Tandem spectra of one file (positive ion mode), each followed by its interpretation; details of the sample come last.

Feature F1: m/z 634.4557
strong (>30%): 89.0599 [C4H9O2+ (*CCOCCO)] 133.0861 [C6H13O3+ (*CCOCCOCCO)] 291.2328 [C19H31O2+ (*CCOCCOc1ccc(CCCCCCCCC)cc1)]
medium (5-30%): 85.1013 [C6H13+ (*CCCCCC)] 87.0443 [C4H7O2+] 121.0648 [C8H9O+] 131.0706 [C6H11O3+] 147.0806 [C10H11O+] 163.1121 [C11H15O+] 165.0919 [C10H13O2+] 177.1125 [C8H17O4+ (*CCOCCOCCOCCO)] 209.1185 [C12H17O3+] 247.2062 [C17H27O+ (*CCOc1ccc(CCCCCCCCC)cc1)] 491.2871 [C24H43O10+ (*c1ccc(OCCOCCOCCOCCOCCOCCOCCOCCOCCO)cc1)] 617.4256 [C33H61O10+ loss of NH3] 634.4548 [C33H64NO10+ (precursor)]
weak (<5%): 135.0806 [C9H11O+] 335.2582 [C21H35O3+ (*CCOCCOCCOc1ccc(CCCCCCCCC)cc1)]
-> Level 2: Nonoxynol-9 | C33H60O10 | [M+NH4]+ | CCCCCCCCCc1ccc(OCCOCCOCCOCCOCCOCCOCCOCCOCCO)cc1. Class: Benzenoids > Phenol ethers. Retention time: 324 s.

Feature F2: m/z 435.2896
strong (>30%): 109.0649 [C7H9O+] 435.2873 [C29H39O3+ (precursor)]
medium (5-30%): 93.0700 [C7H9+] 95.0856 [C7H11+] 105.0701 [C8H9+] 107.0856 [C8H11+] 119.0857 [C9H11+] 121.1012 [C9H13+] 131.0854 [C10H11+] 133.1017 [C10H13+] 135.0802 [C9H11O+] 137.0599 [C8H9O2+] 145.1013 [C11H13+] 157.1013 [C12H13+] 171.1170 [C13H15+] 173.1334 [C13H17+] 183.1174 [C14H15+] 203.1070 [C13H15O2+]
-> The ion is C29H39O3+. Retention time: 341 s.

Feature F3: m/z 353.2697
strong (>30%): 81.0702 [C6H9+] 93.0700 [C7H9+] 95.0856 [C7H11+] 121.1014 [C9H13+] 135.1168 [C10H15+] 163.1483 [C12H19+] 243.2110 [C18H27+] 261.2215 [C18H29O+ loss of C3H8O3]
medium (5-30%): 107.0856 [C8H11+] 109.1012 [C8H13+] 145.1016 [C11H13+] 149.1326 [C11H17+] 159.1169 [C12H15+] 173.1324 [C13H17+] 177.1636 [C13H21+] 187.1482 [C14H19+] 312.0645 353.2662 [C21H37O4+ (precursor)]
-> [M+H]+ of MG 18:3, C21H36O4. Retention time: 348 s.

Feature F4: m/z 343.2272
strong (>30%): 81.0701 [C6H9+] 93.0700 [C7H9+] 95.0493 [C6H7O+] 95.0857 [C7H11+] 97.0649 [C6H9O+] 105.0700 [C8H9+] 107.0856 [C8H11+] 119.0857 [C9H11+] 121.1013 [C9H13+] 131.0857 [C10H11+] 133.1013 [C10H13+] 143.0858 [C11H11+] 145.1013 [C11H13+] 157.1013 [C12H13+] 159.1170 [C12H15+] 161.0964 [C11H13O+] 171.1171 [C13H15+] 173.1327 [C13H17+]
-> The ion is C22H31O3+. Retention time: 276 s.

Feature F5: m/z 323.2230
strong (>30%): 91.0544 [C7H7+] 93.0701 [C7H9+] 105.0701 [C8H9+] 119.0858 [C9H11+] 121.1013 [C9H13+] 133.1014 [C10H13+] 147.1170 [C11H15+] 171.1171 [C13H15+] 189.1639 [C14H21+] 213.1642 [C16H21+] 231.1748 [C16H23O+ loss of C3H8O3] 323.2221 [C19H31O4+ (precursor)]
medium (5-30%): 81.0702 [C6H9+] 95.0857 [C7H11+] 131.0858 [C10H11+] 135.1171 [C10H15+] 145.1013 [C11H13+] 203.1798 [C15H23+]
-> The ion is C19H31O4+. Retention time: 286 s.

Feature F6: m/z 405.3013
strong (>30%): 313.2530 [C22H33O+ loss of C3H8O3] 405.3006 [C25H41O4+ (precursor)]
medium (5-30%): 81.0702 [C6H9+] 93.0701 [C7H9+] 95.0857 [C7H11+] 105.0701 [C8H9+] 119.0857 [C9H11+] 121.1013 [C9H13+] 131.0857 [C10H11+] 133.1013 [C10H13+] 135.1169 [C10H15+] 145.1014 [C11H13+] 147.1170 [C11H15+] 159.1171 [C12H15+] 173.1328 [C13H17+] 187.1484 [C14H19+] 201.1640 [C15H21+] 295.2427 [C22H31+]
-> The ion is C25H41O4+. Likely class: Glycerolipids. Retention time: 383 s.

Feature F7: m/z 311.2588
strong (>30%): 311.2593 [C19H35O3+ (precursor)]
medium (5-30%): 79.0546 [C6H7+] 81.0702 [C6H9+] 83.0858 [C6H11+] 93.0701 [C7H9+] 95.0857 [C7H11+] 97.0651 [C6H9O+] 97.1014 [C7H13+] 107.0858 [C8H11+] 109.1014 [C8H13+] 111.0808 [C7H11O+] 121.1013 [C9H13+] 123.1169 [C9H15+] 135.1169 [C10H15+] 137.1327 [C10H17+] 149.1325 [C11H17+] 219.2110 [C16H27+ loss of C3H8O3] 237.2216 [C16H29O+ loss of C3H6O2]
-> The ion is C19H35O3+. Likely class: Glycerolipids. Retention time: 357 s.

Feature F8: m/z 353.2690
strong (>30%): 81.0701 [C6H9+] 95.0856 [C7H11+] 109.1013 [C8H13+] 121.1012 [C9H13+] 243.2110 [C18H27+] 261.2215 [C18H29O+ loss of C3H8O3] 353.2685 [C21H37O4+ (precursor)]
medium (5-30%): 93.0700 [C7H9+] 107.0856 [C8H11+] 123.1168 [C9H15+] 131.0856 [C10H11+] 135.1168 [C10H15+] 145.1013 [C11H13+] 149.1327 [C11H17+] 159.1169 [C12H15+] 163.1482 [C12H19+] 173.1327 [C13H17+] 335.2585 [C21H35O3+ loss of H2O]
-> [M+H]+ of MG 18:3, C21H36O4. Retention time: 337 s.

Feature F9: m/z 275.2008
strong (>30%): 275.2016 [C18H27O2+ (precursor)]
medium (5-30%): 91.0541 [C7H7+] 91.9039 93.0695 [C7H9+] 95.0858 [C7H11+] 105.0700 [C8H9+] 107.0855 [C8H11+] 109.1015 [C8H13+] 119.0859 [C9H11+] 121.1011 [C9H13+] 131.0860 [C10H11+] 133.1014 [C10H13+] 145.1015 [C11H13+] 147.1172 [C11H15+] 159.1172 [C12H15+] 161.1323 [C12H17+] 213.1656 257.1902 [C18H25O+ loss of H2O]
-> The ion is C18H27O2+. Likely class: Fatty Acyls. Retention time: 283 s.

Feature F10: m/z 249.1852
strong (>30%): 137.0599 [C8H9O2+]
medium (5-30%): 81.0701 [C6H9+] 95.0857 [C7H11+] 109.1013 [C8H13+] 111.0442 [C6H7O2+] 121.1016 [C9H13+] 125.0602 [C7H9O2+] 133.1013 [C10H13+] 135.1168 [C10H15+] 147.1172 [C11H15+] 161.0962 [C11H13O+ loss of C5H12O] 163.1120 [C11H15O+ loss of C5H10O] 175.1115 [C12H15O+ loss of C4H10O] 203.1800 [C15H23+ loss of CH2O2] 213.1640 [C16H21+ loss of 2 H2O] 221.1903 [C15H25O+ loss of CO] 231.1745 [C16H23O+ loss of H2O] 249.1855 [C16H25O2+ (precursor)]
-> The ion is C16H25O2+. Retention time: 278 s.

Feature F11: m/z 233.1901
strong (>30%): 135.1171 [C10H15+ loss of C6H10O] 149.1326 [C11H17+ loss of C5H8O] 215.1799 [C16H23+ loss of H2O] 233.1907 [C16H25O+ (precursor)]
medium (5-30%): 79.0546 [C6H7+] 81.0701 [C6H9+] 85.0653 [C5H9O+] 93.0701 [C7H9+] 95.0859 [C7H11+] 107.0858 [C8H11+] 119.0855 [C9H11+] 121.1014 [C9H13+] 131.0854 [C10H11+] 145.1014 [C11H13+ loss of C5H12O] 147.1172 [C11H15+ loss of C5H10O] 159.1167 [C12H15+ loss of C4H10O] 173.1324 [C13H17+ loss of C3H8O] 187.1486 [C14H19+ loss of C2H6O]
-> The ion is C16H25O+. Retention time: 304 s.

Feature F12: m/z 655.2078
strong (>30%): 137.0600 [C8H9O2+] 475.1464 [C33H19N2O2+] 503.1401 [C34H19N2O3+] 531.1356 563.1608 [C36H23N2O5+ loss of C3H8O3] 623.1812 [C38H27N2O7+ loss of CH4O]
medium (5-30%): 121.0286 [C7H5O2+] 357.1236 [C22H17N2O3+] 409.0974 417.1252 [C27H17N2O3+] 445.1188 [C28H17N2O4+] 471.1339 [C30H19N2O4+] 476.1532 [C33H20N2O2+•] 477.1534 535.1655 [C35H23N2O4+] 591.1570 [C37H23N2O6+ loss of C2H8O2] 612.0698 627.0897
-> Ion C39H31N2O8+, likely [M+H]+ of C39H30N2O8; structure open. Retention time: 274 s.

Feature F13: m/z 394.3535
strong (>30%): 89.0600 133.0862 195.1231 [C8H19O5+] 251.0473 377.3272 [C21H45O5+ loss of NH3]
medium (5-30%): 85.1016 [C6H13+] 107.0705 [C4H11O3+] 151.0967 [C6H15O4+] 177.1126 191.0817 209.0935
-> Ion C21H48NO5+, likely [M+NH4]+ of C21H44O5; structure open. Likely class: Organooxygen compounds. Retention time: 384 s.
Candidates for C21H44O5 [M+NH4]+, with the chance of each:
2-[2-[2-(2-tridecoxyethoxy)ethoxy]ethoxy]ethanol, CCCCCCCCCCCCCOCCOCCOCCOCCO, p=13%
2-[2-[2-(2-tridecan-7-yloxyethoxy)ethoxy]ethoxy]ethanol, CCCCCCC(CCCCCC)OCCOCCOCCOCCO, p=6%
CCCCCCCCCCCC(C)OCCOCCOCCOCCO (in silico), p=4%
none of these, p=77%

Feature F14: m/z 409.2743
strong (>30%): 81.0701 [C6H9+] 93.0700 [C7H9+] 95.0492 [C6H7O+] 95.0856 [C7H11+] 105.0700 [C8H9+] 107.0856 [C8H11+] 109.1013 [C8H13+] 119.0856 [C9H11+] 121.1012 [C9H13+] 131.0856 [C10H11+] 133.1013 [C10H13+] 143.0856 [C11H11+] 145.1013 [C11H13+] 147.1169 [C11H15+] 157.1013 [C12H13+] 159.1170 [C12H15+] 161.0962 [C11H13O+] 171.1169 [C13H15+]
-> The ion is C27H37O3+. Retention time: 322 s.

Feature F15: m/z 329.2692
strong (>30%): 81.0702 [C6H9+] 83.0858 [C6H11+] 95.0857 [C7H11+] 97.1014 [C7H13+] 107.0857 [C8H11+] 109.1014 [C8H13+] 121.1013 [C9H13+] 123.1170 [C9H15+] 135.1170 [C10H15+] 149.1327 [C11H17+] 219.2112 [C16H27+] 237.2217 [C16H29O+ loss of C3H8O3] 311.2585 [C19H35O3+ loss of H2O]
medium (5-30%): 79.0545 [C6H7+] 93.0700 [C7H9+] 97.0649 [C6H9O+] 137.1326 [C10H17+] 163.1484 [C12H19+]
-> Ion C19H37O4+, likely [M+H]+ of C19H36O4; structure open. Likely class: Glycerolipids. Retention time: 357 s.

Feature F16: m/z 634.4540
strong (>30%): 89.0599 [C4H9O2+ (*CCOCCO)] 133.0860 [C6H13O3+ (*CCOCCOCCO)] 291.2317 [C19H31O2+ (*CCOCCOc1ccc(CCCCCCCCC)cc1)]
medium (5-30%): 85.1013 [C6H13+ (*CCCCCC)] 87.0442 [C4H7O2+] 121.0650 [C8H9O+] 131.0704 [C6H11O3+] 135.0803 [C9H11O+] 147.0804 [C10H11O+] 149.0963 [C10H13O+] 165.0913 [C10H13O2+] 175.0966 [C8H15O4+] 177.1124 [C8H17O4+ (*CCOCCOCCOCCO)] 247.2061 [C17H27O+ (*CCOc1ccc(CCCCCCCCC)cc1)] 335.2597 [C21H35O3+ (*CCOCCOCCOc1ccc(CCCCCCCCC)cc1)] 491.2885 617.4240
weak (<5%): 145.1016
-> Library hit: Nonoxynol-9; C33H60O10; [M+NH4]+; CCCCCCCCCc1ccc(OCCOCCOCCOCCOCCOCCOCCOCCOCCO)cc1. Compound class: Phenol ethers. Retention time: 334 s.

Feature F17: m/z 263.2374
strong (>30%): 81.0702 [C6H9+] 95.0857 [C7H11+] 109.1014 [C8H13+] 121.1013 [C9H13+] 245.2268 [C18H29+ loss of H2O] 263.2371 [C18H31O+ (precursor)]
medium (5-30%): 79.0544 [C6H7+] 83.0858 [C6H11+] 93.0701 [C7H9+] 107.0857 [C8H11+] 119.0858 [C9H11+] 123.1171 [C9H15+] 133.1011 [C10H13+] 147.1167 [C11H15+] 161.1324 [C12H17+] 163.1485 [C12H19+] 165.1636 [C12H21+ loss of C6H10O] 175.1477 [C13H19+ loss of C5H12O]
-> The ion is C18H31O+. Likely class: Fatty Acyls. Retention time: 368 s.

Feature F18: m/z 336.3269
strong (>30%): 81.0702 [C6H9+] 83.0857 [C6H11+] 95.0857 [C7H11+] 97.1014 [C7H13+] 109.1015 [C8H13+] 121.1012 [C9H13+] 123.1174 [C9H15+] 301.2889 [C22H37+ loss of H2O + NH3] 319.3008 [C22H39O+ loss of NH3] 336.3270 [C22H42NO+ (precursor)]
medium (5-30%): 93.0700 [C7H9+] 107.0857 [C8H11+] 119.0857 [C9H11+] 133.1015 [C10H13+] 135.1170 [C10H15+] 147.1170 [C11H15+] 161.1328 [C12H17+] 175.1483 [C13H19+]
-> Ion C22H42NO+, likely [M+H]+ of C22H41NO; structure open. Retention time: 358 s.

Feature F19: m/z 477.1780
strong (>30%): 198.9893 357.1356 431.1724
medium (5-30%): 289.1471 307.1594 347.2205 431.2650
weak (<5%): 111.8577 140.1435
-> No confident match or formula. Retention time: 303 s.

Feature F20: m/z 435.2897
strong (>30%): 93.0700 [C7H9+] 95.0857 [C7H11+] 105.0699 [C8H9+] 107.0856 [C8H11+] 109.0649 [C7H9O+] 119.0857 [C9H11+] 121.1012 [C9H13+] 131.0857 [C10H11+] 145.1012 [C11H13+] 157.1017 [C12H13+] 159.1170 [C12H15+] 171.1171 [C13H15+] 195.1173 [C15H15+]
medium (5-30%): 81.0702 [C6H9+] 133.1011 [C10H13+] 143.0854 [C11H11+] 183.1169 [C14H15+] 315.1631
-> The ion is C29H39O3+. Retention time: 324 s.

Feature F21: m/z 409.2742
strong (>30%): 81.0701 [C6H9+] 93.0700 [C7H9+] 95.0493 [C6H7O+] 95.0856 [C7H11+] 105.0700 [C8H9+] 107.0856 [C8H11+] 109.1013 [C8H13+] 119.0856 [C9H11+] 121.1012 [C9H13+] 131.0856 [C10H11+] 133.1013 [C10H13+] 145.1013 [C11H13+] 147.1170 [C11H15+] 157.1014 [C12H13+] 159.1171 [C12H15+] 161.0962 [C11H13O+] 171.1171 [C13H15+] 173.1327 [C13H17+]
-> The ion is C27H37O3+. Retention time: 334 s.

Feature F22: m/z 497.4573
strong (>30%): 81.0702 [C6H9+] 95.0856 [C7H11+] 109.1014 [C8H13+] 121.1013 [C9H13+] 135.1169 [C10H15+] 443.4253 [C31H55O+ loss of 3 H2O] 461.4357 [C31H57O2+ loss of 2 H2O]
medium (5-30%): 79.0545 [C6H7+] 83.0858 [C6H11+] 93.0700 [C7H9+] 97.1013 [C7H13+] 107.0857 [C8H11+] 123.1169 [C9H15+] 137.1325 [C10H17+] 149.1325 [C11H17+] 219.2112 [C16H27+] 425.4142 [C31H53+ loss of H8O4] 479.4453 [C31H59O3+ loss of H2O]
-> The ion is C31H61O4+. Retention time: 366 s.

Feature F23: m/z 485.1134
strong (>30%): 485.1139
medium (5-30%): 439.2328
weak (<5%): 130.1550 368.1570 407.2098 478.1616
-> Unknown. Retention time: 386 s.

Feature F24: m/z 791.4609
strong (>30%): 120.0810 [C8H10N+] 188.1436 [C13H18N+] 319.2015 [C18H27N2O3+]
medium (5-30%): 86.0966 [C5H12N+] 234.1127 [C13H16NO3+] 234.1489 [C14H20NO2+] 252.1965 [C15H26NO2+] 270.2080 302.1765 [C18H24NO3+] 343.1950 347.1983 [C19H27N2O4+] 387.2651 [C23H35N2O3+] 415.2597 [C24H35N2O4+] 417.2748 [C24H37N2O4+] 437.3739 [C26H49N2O3+] 489.0853 513.3314 [C30H45N2O5+] 763.4670 [C43H63N4O8+ loss of CO]
-> Ion C44H63N4O9+, likely [M+H]+ of C44H62N4O9; structure open. Retention time: 361 s.

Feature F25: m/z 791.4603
strong (>30%): 120.0810 [C8H10N+] 188.1437 [C13H18N+] 252.1964 [C15H26NO2+] 319.2021 [C18H27N2O3+]
medium (5-30%): 86.0969 [C5H12N+] 184.1346 224.2017 [C14H26NO+] 234.1494 [C14H20NO2+] 270.2064 [C15H28NO3+] 302.1751 [C18H24NO3+] 343.1944 347.1968 [C19H27N2O4+] 387.2649 [C23H35N2O3+] 415.2599 [C24H35N2O4+] 417.2753 [C24H37N2O4+] 485.3369 [C29H45N2O4+] 598.3840 [C34H52N3O6+] 763.4637 [C43H63N4O8+ loss of CO]
-> Ion C44H63N4O9+, likely [M+H]+ of C44H62N4O9; structure open. Retention time: 370 s.

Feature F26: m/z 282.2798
strong (>30%): 240.2687 [C16H34N+ loss of C2H2O] 282.2794 [C18H36NO+ (precursor)]
medium (5-30%): 83.0856 [C6H11+] 97.1015 [C7H13+] 111.1170 [C8H15+]
weak (<5%): 213.1088
-> The ion is C18H36NO+. Retention time: 402 s.

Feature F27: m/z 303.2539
strong (>30%): 81.0701 [C6H9+] 85.1013 [C6H13+] 95.0856 [C7H11+] 109.1013 [C8H13+] 123.1169 [C9H15+] 211.2061 [C14H27O+ loss of C3H8O3] 285.2430 [C17H33O3+ loss of H2O]
medium (5-30%): 83.0858 [C6H11+] 89.0600 90.9767 97.1013 [C7H13+] 111.1170 [C8H15+] 137.1324 [C10H17+] 220.9339 229.2167 [C14H29O2+ loss of C3H6O2]
weak (<5%): 85.0650 [C5H9O+] 121.1015
-> [M+H]+ of C17H34O4. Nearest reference: MG 14:0; the fit is partial. (monoacylglycerol). Retention time: 336 s.

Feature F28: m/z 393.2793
strong (>30%): 81.0702 [C6H9+] 93.0700 [C7H9+] 95.0493 [C6H7O+] 95.0857 [C7H11+] 105.0701 [C8H9+] 107.0857 [C8H11+] 109.1014 [C8H13+] 119.0857 [C9H11+] 121.1013 [C9H13+] 131.0857 [C10H11+] 133.1013 [C10H13+] 143.0858 [C11H11+] 145.1014 [C11H13+] 147.1170 [C11H15+] 157.1015 [C12H13+] 159.1172 [C12H15+] 171.1171 [C13H15+] 173.1328 [C13H17+]
-> Ion C27H37O2+, likely [M+H]+ of C27H36O2; structure open. Likely class: Prenol lipids. Retention time: 377 s.
Candidates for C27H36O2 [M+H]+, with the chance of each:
3-hydroxy-10'-apo-alpha-carotenal, CC(C=CC=O)=CC=CC=C(C)C=CC=C(C)C=CC1C(C)=CC(O)CC1(C)C, p=34%
none of these, p=66%

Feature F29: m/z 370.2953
strong (>30%): 89.0598 121.0649 [C8H9O+] 165.0912 [C10H13O2+] 227.1280 [C12H19O4+]
medium (5-30%): 85.1013 [C6H13+] 93.0700 [C7H9+] 133.0861 139.0754 [C8H11O2+] 147.0804 [C10H11O+] 209.1172
-> Ion C21H40NO4+, likely [M+NH4]+ of C21H36O4; structure open. Likely class: Phenol ethers. Retention time: 335 s.
Candidates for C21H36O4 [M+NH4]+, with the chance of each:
CCCCCCC(C)(C)c1ccc(OCCOCCOCCO)cc1, p=29%
none of these, p=71%

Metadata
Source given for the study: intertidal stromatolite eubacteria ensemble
MS platform: Q Exactive
Preparation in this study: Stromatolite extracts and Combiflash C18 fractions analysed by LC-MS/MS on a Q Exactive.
Sample metadata: setting: intertidal pool
Dataset: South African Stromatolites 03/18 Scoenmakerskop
